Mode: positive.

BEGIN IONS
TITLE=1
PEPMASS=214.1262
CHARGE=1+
85.101 33
102.001 999 C3H4NOS+
214.126 624 C11H20NOS+ (precursor)
END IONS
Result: Octhilinone, CCCCCCCCn1sccc1=O; C11H19NOS, [M+H]+. No standard was run. Elutes at 567 s.
Ranked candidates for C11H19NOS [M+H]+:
Octhilinone, CCCCCCCCn1sccc1=O, p=0.93
something else, p=0.07

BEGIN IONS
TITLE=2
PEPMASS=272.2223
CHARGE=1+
81.070 60 C6H9+
95.086 109 C7H11+
109.101 95 C8H13+
121.101 66 C9H13+
135.117 75 C10H15+
152.144 71 C10H18N+
191.180 80 C14H23+
208.206 203 C14H26N+
236.201 117 C15H26NO+
254.212 999 C15H28NO2+
END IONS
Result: Likely formula C15H29NO3 ([M+H]+, ion C15H30NO3+). Elutes at 528 s.
Ranked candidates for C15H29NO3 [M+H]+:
15-amino-15-oxopentadecanoic acid, NC(=O)CCCCCCCCCCCCCC(=O)O (in silico), p=0.16
something else, p=0.84

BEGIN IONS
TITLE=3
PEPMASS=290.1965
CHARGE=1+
83.049 202 C5H7O+
85.065 729 C5H9O+
93.070 171 C7H9+
95.086 310 C7H11+
97.065 198 C6H9O+
98.073 208
99.081 275 C6H11O+
121.101 999 C9H13+
139.112 300 C9H15O+
153.128 365 C10H17O+
END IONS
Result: Ion formula C14H28NO5+; adduct and structure open. Elutes at 522 s.

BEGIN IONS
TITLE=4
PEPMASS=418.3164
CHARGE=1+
81.070 129 C6H9+
95.085 115 C7H11+
109.065 113 C7H9O+
109.101 81 C8H13+
113.060 65 C6H9O2+
121.101 61 C9H13+
126.091 97 C7H12NO+
236.150 245 C10H22NO5+
400.305 148
418.315 999 C22H44NO6+ (precursor)
END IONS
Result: Lipid: LDGTS 12:0 (C22H43NO6, [M+H]+). The spectrum gives chain length, not branching or attachment site. Elutes at 564 s.

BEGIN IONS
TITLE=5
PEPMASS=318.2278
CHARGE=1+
95.086 66 C7H11+
109.101 46 C8H13+
111.044 201 C6H7O2+
187.148 63 C14H19+
201.164 46 C15H21+
209.190 89 C14H25O+
237.185 199 C15H25O2+
247.170 72 C16H23O2+
265.180 497 C16H25O3+
283.191 999 C16H27O4+
END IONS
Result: Likely formula C16H28O5 ([M+NH4]+, ion C16H32NO5+). Elutes at 529 s.
Ranked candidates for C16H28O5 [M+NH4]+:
O=C(O)CCCCCCCCCCCC(=O)CCC(=O)O (in silico), p=0.07
3-oxohexadecanedioic acid, O=C(O)CCCCCCCCCCCCC(=O)CC(=O)O, p=0.06
5-oxohexadecanedioic acid, O=C(O)CCCCCCCCCCC(=O)CCCC(=O)O, p=0.05
something else, p=0.82

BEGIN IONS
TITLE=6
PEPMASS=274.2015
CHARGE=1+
95.086 61 C7H11+
109.101 61 C8H13+
119.086 75 C9H11+
137.096 47 C9H13O+
175.148 227 C13H19+
193.159 140 C13H21O+
203.143 70 C14H19O+
221.154 158 C14H21O2+
239.164 163 C14H23O3+
257.175 999 C14H25O4+
END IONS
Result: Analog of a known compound (NC(CCCCCC(=O)O)CCCCC(=O)O); mass difference +28.0313, +C2H4. That gives C14H27NO4 ([M+H]+). The scaffold is a hypothesis. Elutes at 516 s.

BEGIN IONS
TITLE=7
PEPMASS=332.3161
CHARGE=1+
88.076 60
102.091 41
111.044 31
251.201 26
270.279 374 C17H36NO+
279.196 79
291.157 16
297.207 137
314.306 27 C19H40NO2+
332.316 999 C19H42NO3+ (precursor)
END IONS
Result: Ion formula C19H42NO3+; adduct and structure open. Elutes at 564 s.

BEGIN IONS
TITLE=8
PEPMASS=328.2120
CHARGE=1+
140.107 190
149.096 322 C10H13O+
158.118 682 C8H16NO2+
176.128 282 C8H18NO3+
229.159 568 C16H21O+
247.170 368 C16H23O2+
257.154 258 C17H21O2+
275.165 999 C17H23O3+
293.175 809 C17H25O4+
311.186 474 C17H27O5+
END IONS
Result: Ion formula C17H30NO5+; adduct and structure open. Elutes at 538 s.

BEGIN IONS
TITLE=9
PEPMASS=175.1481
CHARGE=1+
81.070 95 C6H9+
91.054 74 C7H7+
93.070 112 C7H9+
95.086 89 C7H11+
105.070 142 C8H9+
107.086 64 C8H11+
119.086 250 C9H11+
133.101 263 C10H13+
147.117 158 C11H15+
175.148 999 C13H19+ (precursor)
END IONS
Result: Ion formula C13H19+; adduct and structure open. Possibly formed in the source. Elutes at 562 s.

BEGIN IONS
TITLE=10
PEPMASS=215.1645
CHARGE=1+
81.070 951 C6H9+
95.086 705 C7H11+
105.070 108 C8H9+
109.101 126 C8H13+
123.117 121 C9H15+
137.133 999 C10H17+
147.117 482 C11H15+
165.127 222 C11H17O+
183.139 251 C11H19O2+
201.149 557 C11H21O3+
END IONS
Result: Likely formula C12H22O3 ([M+H]+, ion C12H23O3+). Elutes at 571 s.

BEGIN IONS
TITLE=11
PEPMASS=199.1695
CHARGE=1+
81.070 680 C6H9+
83.086 150 C6H11+
85.065 107 C5H9O+
93.070 190 C7H9+
95.086 205 C7H11+
107.086 340 C8H11+
121.101 266 C9H13+
123.117 286 C9H15+
163.148 338 C12H19+
199.169 999 C12H23O2+ (precursor)
END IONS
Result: Ion formula C12H23O2+; adduct and structure open. Elutes at 520 s.

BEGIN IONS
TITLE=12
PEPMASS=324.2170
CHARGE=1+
97.065 92 C6H9O+
113.096 161 C7H13O+
151.076 66 C9H11O2+
155.107 999 C9H15O2+
193.159 206 C13H21O+
231.138 64 C15H19O2+
233.154 187 C15H21O2+
249.150 87 C15H21O3+
289.180 76 C18H25O3+
307.189 107
END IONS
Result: Likely formula C18H26O4 ([M+NH4]+, ion C18H30NO4+). Elutes at 554 s.

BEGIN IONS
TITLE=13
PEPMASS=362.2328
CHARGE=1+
97.065 611 C6H9O+
99.044 638 C5H7O2+
101.060 214 C5H9O2+
111.081 198 C7H11O+
113.060 240 C6H9O2+
123.081 180 C8H11O+
174.092 356 C11H12NO+
192.102 999 C11H14NO2+
210.113 723 C11H16NO3+
362.237 405
END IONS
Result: Ion formula C21H32NO4+; adduct and structure open. Elutes at 555 s.

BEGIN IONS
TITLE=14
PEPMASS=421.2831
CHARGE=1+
91.054 45 C7H7+
94.065 292 C6H8N+
95.086 57 C7H11+
105.070 48 C8H9+
119.086 60 C9H11+
133.102 59 C10H13+
142.027 67 C2H9NO4P+
262.253 999 C18H32N+
280.264 124 C18H34NO+
386.246 41 C20H37NO4P+
END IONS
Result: Likely formula C20H41N2O5P ([M+H]+, ion C20H42N2O5P+). Likely class: Organic phosphoric acids and derivatives. Elutes at 522 s.
Ranked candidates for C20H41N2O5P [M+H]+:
CCCCCCCCCC=CCCC=CC(O)C(N)COP(=O)(O)OCCN (in silico), p=0.16
something else, p=0.84

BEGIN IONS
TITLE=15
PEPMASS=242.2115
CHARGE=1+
81.070 113 C6H9+
83.086 74 C6H11+
93.070 63 C7H9+
95.086 178 C7H11+
109.101 124 C8H13+
133.101 65 C10H13+
175.148 119 C13H19+
210.186 249 C13H24NO+
225.185 85 C14H25O2+
242.212 999 C14H28NO2+ (precursor)
END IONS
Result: Ion formula C14H28NO2+; adduct and structure open. Elutes at 561 s.

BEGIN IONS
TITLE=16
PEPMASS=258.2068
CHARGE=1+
81.070 98 C6H9+
95.086 78 C7H11+
107.086 69 C8H11+
121.101 59 C9H13+
163.148 219 C12H19+
173.133 84 C13H17+
180.175 236 C12H22N+
181.159 100 C12H21O+
208.170 102 C13H22NO+
226.181 999 C13H24NO2+
END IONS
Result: Ion formula C14H28NO3+; adduct and structure open. Likely class: Fatty Acyls. Elutes at 545 s.

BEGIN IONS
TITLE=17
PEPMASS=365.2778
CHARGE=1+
109.101 10
126.053 336 C4H9NNaO2+
240.232 222 C15H30NO+
262.215 380 C15H29NNaO+
283.122 20
301.133 48
307.272 442 C17H36N2NaO+
319.143 31
321.289 10
365.277 999 C19H38N2NaO3+ (precursor)
END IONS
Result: [M+Na]+ of C19H38N2O3: Lauramidopropyl betaine, CCCCCCCCCCCC(=O)NCCC[N+](C)(C)CC(=O)[O-], or an isomer much like it. Elutes at 513 s.
Ranked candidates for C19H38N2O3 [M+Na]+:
Lauramidopropyl betaine, CCCCCCCCCCCC(=O)NCCC[N+](C)(C)CC(=O)[O-], p=0.93
something else, p=0.07

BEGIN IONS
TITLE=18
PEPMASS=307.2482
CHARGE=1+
90.977 151
95.086 125 C7H11+
115.112 676 C7H15O+
117.091 521 C6H13O2+
119.086 140 C9H11+
173.154 999 C10H21O2+
179.107 133
229.123 197
247.132 210
289.180 254
END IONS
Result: Likely formula C16H34O5 ([M+H]+, ion C16H35O5+). Likely class: Organooxygen compounds. Elutes at 541 s.

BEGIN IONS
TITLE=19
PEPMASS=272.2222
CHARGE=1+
95.086 143 C7H11+
100.076 124
109.101 206 C8H13+
113.060 102 C6H9O2+
135.117 145 C10H15+
179.143 100 C12H19O+
191.179 294 C14H23+
219.175 292 C15H23O+
237.185 999 C15H25O2+
255.196 298 C15H27O3+
END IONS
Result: Ion formula C15H30NO3+; adduct and structure open. Elutes at 557 s.

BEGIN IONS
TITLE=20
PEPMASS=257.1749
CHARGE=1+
95.086 229 C7H11+
109.101 160 C8H13+
119.086 275 C9H11+
137.096 167 C9H13O+
175.148 604 C13H19+
193.159 305 C13H21O+
221.154 261 C14H21O2+
225.149 178 C13H21O3+
239.164 217 C14H23O3+
257.175 999 C14H25O4+ (precursor)
END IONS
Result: Ion formula C14H25O4+; adduct and structure open. Likely class: Fatty Acyls. Elutes at 514 s.

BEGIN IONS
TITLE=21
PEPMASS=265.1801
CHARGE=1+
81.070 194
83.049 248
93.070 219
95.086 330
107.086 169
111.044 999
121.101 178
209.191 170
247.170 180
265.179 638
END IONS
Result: Unknown. Elutes at 529 s.

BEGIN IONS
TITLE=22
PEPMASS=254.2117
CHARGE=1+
81.070 156 C6H9+
95.086 272 C7H11+
109.101 210 C8H13+
121.101 166 C9H13+
135.117 156 C10H15+
152.144 163 C10H18N+
191.180 144 C14H23+
208.206 370 C14H26N+
236.201 187 C15H26NO+
254.212 999 C15H28NO2+ (precursor)
END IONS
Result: Ion formula C15H28NO2+; adduct and structure open. Elutes at 528 s.

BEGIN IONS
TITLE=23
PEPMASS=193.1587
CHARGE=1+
81.070 252 C6H9+
93.070 186 C7H9+
95.086 381 C7H11+
109.101 214 C8H13+
119.086 261 C9H11+
133.101 311 C10H13+
147.117 161 C11H15+
149.133 178 C11H17+
175.148 892 C13H19+
193.159 999 C13H21O+ (precursor)
END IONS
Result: Ion formula C13H21O+; adduct and structure open. Possibly formed in the source. Elutes at 561 s.

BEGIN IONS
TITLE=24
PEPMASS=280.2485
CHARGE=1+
89.060 676
107.070 38
133.086 153
151.097 999 C6H15O4+
263.222 90 C14H31O4+
END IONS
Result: Likely formula C14H30O4 ([M+NH4]+, ion C14H34NO4+). Likely class: Organooxygen compounds. Elutes at 568 s.
Ranked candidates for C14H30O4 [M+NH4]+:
2-[2-(2-octoxyethoxy)ethoxy]ethanol, CCCCCCCCOCCOCCOCCO, p=0.43
something else, p=0.57

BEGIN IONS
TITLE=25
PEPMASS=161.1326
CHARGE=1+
79.054 88 C6H7+
81.070 44 C6H9+
91.054 133 C7H7+
93.070 62 C7H9+
105.070 196 C8H9+
116.071 86
119.086 472 C9H11+
133.102 337 C10H13+
143.082 42
161.133 999 C12H17+ (precursor)
END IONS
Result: Ion formula C12H17+; adduct and structure open. Elutes at 515 s.

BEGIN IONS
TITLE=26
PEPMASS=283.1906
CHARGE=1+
93.070 217 C7H9+
95.086 261 C7H11+
109.101 184 C8H13+
111.044 999 C6H7O2+
121.101 186 C9H13+
209.190 342 C14H25O+
237.185 432 C15H25O2+
247.170 194 C16H23O2+
265.180 761 C16H25O3+
283.191 461 C16H27O4+ (precursor)
END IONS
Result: Ion formula C16H27O4+; adduct and structure open. Elutes at 529 s.

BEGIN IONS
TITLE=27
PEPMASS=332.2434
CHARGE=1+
81.070 259 C6H9+
95.086 278 C7H11+
109.101 235 C8H13+
215.180 248 C16H23+
233.191 270 C16H25O+
246.149 169
251.201 999 C16H27O2+
261.185 297 C17H25O2+
279.196 639 C17H27O3+
297.206 414 C17H29O4+
END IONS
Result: Likely formula C17H30O5 ([M+NH4]+, ion C17H34NO5+). Likely class: Fatty Acyls. Elutes at 516 s.

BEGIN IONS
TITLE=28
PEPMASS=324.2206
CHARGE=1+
81.070 83 C6H9+
95.086 148 C7H11+
105.996 55 C2H4NO2S+
109.101 85 C8H13+
123.117 50 C9H15+
124.007 574 C2H6NO3S+
224.238 87 C15H30N+
306.210 999 C15H32NO3S+
307.191 47
324.221 303 C15H34NO4S+ (precursor)
END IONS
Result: Likely formula C15H33NO4S ([M+H]+, ion C15H34NO4S+). Likely class: Organic sulfonic acids and derivatives. Elutes at 534 s.
Ranked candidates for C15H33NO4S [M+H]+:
CCCCCCCCCCCCC(O)C(N)CS(=O)(=O)O (in silico), p=0.13
CC(C)CCCCCCCCCC(O)C(N)CS(=O)(=O)O (in silico), p=0.03
something else, p=0.84

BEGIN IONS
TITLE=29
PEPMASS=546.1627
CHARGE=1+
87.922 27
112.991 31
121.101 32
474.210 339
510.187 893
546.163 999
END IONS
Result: Unknown. Elutes at 550 s.

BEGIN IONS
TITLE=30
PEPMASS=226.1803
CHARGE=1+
81.070 203 C6H9+
83.086 166 C6H11+
95.086 173 C7H11+
97.101 125 C7H13+
107.086 150 C8H11+
121.101 133 C9H13+
163.148 300 C12H19+
180.175 627 C12H22N+
208.170 186 C13H22NO+
226.180 999 C13H24NO2+ (precursor)
END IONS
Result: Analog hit: Brassylic acid | O=C(O)CCCCCCCCCCCC(=O)O | [M+H-H2O]+ | delta -0.9840 | +HN -O. Ion formula C13H24NO2+. Treat the relationship as a lead only. Elutes at 546 s.

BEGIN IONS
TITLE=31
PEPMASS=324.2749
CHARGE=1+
95.086 49 C7H11+
101.096 55 C6H13O+
115.112 654 C7H15O+
117.091 350 C6H13O2+
173.154 999 C10H21O2+
175.133 96 C9H19O3+
231.195 54 C13H27O3+
306.210 68
307.190 75
307.248 762 C16H35O5+
END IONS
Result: Likely formula C16H34O5 ([M+NH4]+, ion C16H38NO5+). Likely class: Organooxygen compounds. Elutes at 541 s.
Ranked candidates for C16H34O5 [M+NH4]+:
CCCCOCC(C)OCC(C)OCC(C)OCC(C)O, p=0.45
3-[3-[3-(3-butoxypropoxy)propoxy]propoxy]propan-1-ol, CCCCOCCCOCCCOCCCOCCCO, p=0.16
2-[2-[2-(2-butoxypropoxy)propoxy]propoxy]propan-1-ol, CCCCOC(C)COC(C)COC(C)COC(C)CO, p=0.04
something else, p=0.35

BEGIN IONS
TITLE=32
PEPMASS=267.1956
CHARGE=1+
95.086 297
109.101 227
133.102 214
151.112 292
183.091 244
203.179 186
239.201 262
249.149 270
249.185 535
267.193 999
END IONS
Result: Unknown. Elutes at 564 s.

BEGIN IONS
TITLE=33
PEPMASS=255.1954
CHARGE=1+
95.086 265 C7H11+
107.086 351 C8H11+
109.101 593 C8H13+
121.101 317 C9H13+
135.117 225 C10H15+
177.164 298 C13H21+
179.143 226 C12H19O+
191.180 678 C14H23+
219.175 450 C15H23O+
237.185 999 C15H25O2+
END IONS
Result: Ion formula C15H27O3+; adduct and structure open. Elutes at 552 s.

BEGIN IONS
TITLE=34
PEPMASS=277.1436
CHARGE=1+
109.101 39
119.086 45 C9H11+
123.081 43 C8H11O+
149.024 999 C8H5O3+
157.049 79 C7H9O4+
175.075 151 C11H11O2+
179.107 66 C11H15O2+
203.070 136 C12H11O3+
259.169 68
277.143 100 C16H21O4+ (precursor)
END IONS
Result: Ion formula C16H21O4+; adduct and structure open. Elutes at 557 s.

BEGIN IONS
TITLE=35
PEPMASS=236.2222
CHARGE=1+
89.060 934
105.034 90
107.071 999 C4H11O3+
157.123 77
163.076 77
180.074 126
206.002 65
219.196 218 C12H27O3+
END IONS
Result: Likely formula C12H26O3 ([M+NH4]+, ion C12H30NO3+). Likely class: Organooxygen compounds. Elutes at 568 s.
Ranked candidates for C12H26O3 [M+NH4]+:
2-(2-octoxyethoxy)ethanol, CCCCCCCCOCCOCCO, p=0.42
1-methoxy-3-octoxypropan-2-ol, CCCCCCCCOCC(O)COC, p=0.04
something else, p=0.54

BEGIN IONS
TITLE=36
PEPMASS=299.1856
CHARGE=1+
83.049 228 C5H7O+
95.086 228 C7H11+
101.060 660 C5H9O2+
107.086 234 C8H11+
111.044 999 C6H7O2+
119.086 271 C9H11+
121.101 236 C9H13+
129.055 400 C6H9O3+
135.117 344 C10H15+
153.128 424 C10H17O+
END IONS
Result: Ion formula C16H27O5+; adduct and structure open. Elutes at 511 s.

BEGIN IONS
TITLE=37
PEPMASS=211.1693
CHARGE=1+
81.070 471 C6H9+
83.086 337 C6H11+
95.086 999 C7H11+
97.101 310 C7H13+
109.101 589 C8H13+
119.086 341
133.101 360 C10H13+
175.148 839 C13H19+
193.159 346 C13H21O+
211.170 232 C13H23O2+ (precursor)
END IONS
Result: Ion formula C13H23O2+; adduct and structure open. Elutes at 562 s.

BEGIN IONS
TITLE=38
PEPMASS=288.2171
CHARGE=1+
95.086 93 C7H11+
97.065 61 C6H9O+
99.044 93 C5H7O2+
106.086 135
135.117 50 C10H15+
175.148 56 C13H19+
189.164 112 C14H21+
225.185 411 C14H25O2+
235.170 86 C15H23O2+
253.180 999 C15H25O3+
END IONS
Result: Ion formula C15H30NO4+; adduct and structure open. Elutes at 512 s.

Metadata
Source given for the study: environmental samples
MS platform: Q Exactive
Run details: setting: pier surface seawater; extract: solid phase extraction (PPL); material: surface seawater dissolved organic matter
Dataset: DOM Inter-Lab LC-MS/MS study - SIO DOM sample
